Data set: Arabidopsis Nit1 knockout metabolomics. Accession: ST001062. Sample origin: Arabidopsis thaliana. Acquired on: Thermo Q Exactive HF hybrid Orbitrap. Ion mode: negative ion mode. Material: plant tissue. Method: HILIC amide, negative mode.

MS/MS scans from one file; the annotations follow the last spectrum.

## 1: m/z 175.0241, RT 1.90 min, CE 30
strong (>30%): 71.013 [C3H3O2-] 87.008 [C3H3O3-] 115.003 [C4H3O4-] 175.024 [C6H7O6- (precursor)]
medium (5-30%): 59.013 [C2H3O2-]
weak (<5%): 85.028 [C4H5O2-]
## 2: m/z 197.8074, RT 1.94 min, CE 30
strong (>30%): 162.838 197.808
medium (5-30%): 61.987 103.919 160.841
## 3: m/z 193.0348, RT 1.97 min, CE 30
strong (>30%): 129.018 [C5H5O4-] 147.029 [C5H7O5-]
medium (5-30%): 55.018 [C3H3O-] 57.033 [C3H5O-] 85.028 [C4H5O2-] 116.927
weak (<5%): 99.007 [C4H3O3-]
## 4: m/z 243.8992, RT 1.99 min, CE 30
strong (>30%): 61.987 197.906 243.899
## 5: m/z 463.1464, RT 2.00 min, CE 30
strong (>30%): 59.013 [C2H3O2-] 61.987 71.013 [C3H3O2-] 89.023 [C3H5O3-] 101.023 [C4H5O3-] 113.023 [C5H5O3-] 119.033 [C4H7O4-] 153.055 [C8H9O3-] 179.056 [C6H11O6-]
medium (5-30%): 87.008 [C3H3O3-] 229.010 370.786 424.822
weak (<5%): 59.912
## 6: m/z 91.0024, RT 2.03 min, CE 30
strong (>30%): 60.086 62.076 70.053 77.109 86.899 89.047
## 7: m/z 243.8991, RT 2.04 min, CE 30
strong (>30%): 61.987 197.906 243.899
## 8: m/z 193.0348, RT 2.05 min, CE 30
strong (>30%): 116.927 129.018 [C5H5O4-]
medium (5-30%): 55.018 [C3H3O-] 57.033 [C3H5O-] 75.007 [C2H3O3-] 99.007 [C4H3O3-] 111.009 [C5H3O3-] 147.029 [C5H7O5-]
## 9: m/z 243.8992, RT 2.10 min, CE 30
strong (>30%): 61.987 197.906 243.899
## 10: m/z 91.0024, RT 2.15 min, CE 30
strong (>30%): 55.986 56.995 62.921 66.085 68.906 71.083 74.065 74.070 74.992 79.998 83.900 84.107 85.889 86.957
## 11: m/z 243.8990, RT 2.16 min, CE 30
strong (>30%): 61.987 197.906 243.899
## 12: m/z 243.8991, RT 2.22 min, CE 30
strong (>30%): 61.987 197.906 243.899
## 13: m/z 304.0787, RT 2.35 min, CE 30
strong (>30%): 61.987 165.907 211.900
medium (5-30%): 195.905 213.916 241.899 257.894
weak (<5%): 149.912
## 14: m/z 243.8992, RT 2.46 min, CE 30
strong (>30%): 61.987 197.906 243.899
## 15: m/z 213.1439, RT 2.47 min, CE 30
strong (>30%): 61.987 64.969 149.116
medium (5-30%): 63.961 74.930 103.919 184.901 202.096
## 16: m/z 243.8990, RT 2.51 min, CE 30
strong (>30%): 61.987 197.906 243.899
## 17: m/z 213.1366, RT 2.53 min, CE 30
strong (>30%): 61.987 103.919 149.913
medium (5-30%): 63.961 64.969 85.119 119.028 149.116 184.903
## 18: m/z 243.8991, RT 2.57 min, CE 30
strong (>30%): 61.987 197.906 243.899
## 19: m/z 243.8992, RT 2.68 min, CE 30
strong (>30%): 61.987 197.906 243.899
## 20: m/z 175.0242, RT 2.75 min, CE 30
strong (>30%): 87.008 [C3H3O3-] 115.003 [C4H3O4-] 175.024 [C6H7O6- (precursor)]
medium (5-30%): 59.012 [C2H3O2-] 71.013 [C3H3O2-]

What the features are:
1 (175.0241): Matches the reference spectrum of Ascorbic acid. Formula C6H8O6, ion [M-H]-, structure O=C1OC(C(O)CO)C(O)=C1O. Could also be OCC(O)c1oc(O)c(O)c1O.
2 (197.8074): Unassigned.
3 (193.0348): Composition C6H9O7-; not identified further. Confidence 1.00.
4 (243.8992): Not annotated.
5 (463.1464): Composition C19H27O13-; not identified further.
6 (91.0024): Unknown.
7 (243.8991): Unassigned.
8 (193.0348): Composition C6H9O7-; not identified further.
9 (243.8992): No confident match or formula.
10 (91.0024): Unassigned.
11 (243.8990): Unassigned.
12 (243.8991): Unknown.
13 (304.0787): Unknown.
14 (243.8992): No confident match or formula.
15 (213.1439): Not annotated.
16 (243.8990): Unknown.
17 (213.1366): Unknown.
18 (243.8991): Not annotated.
19 (243.8992): No annotation.
20 (175.0242): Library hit: Ascorbic acid; C6H8O6; [M-H]-; O=C1OC(C(O)CO)C(O)=C1O. Ambiguous: OCC(O)c1oc(O)c(O)c1O fits too. Compound class: Dihydrofurans.
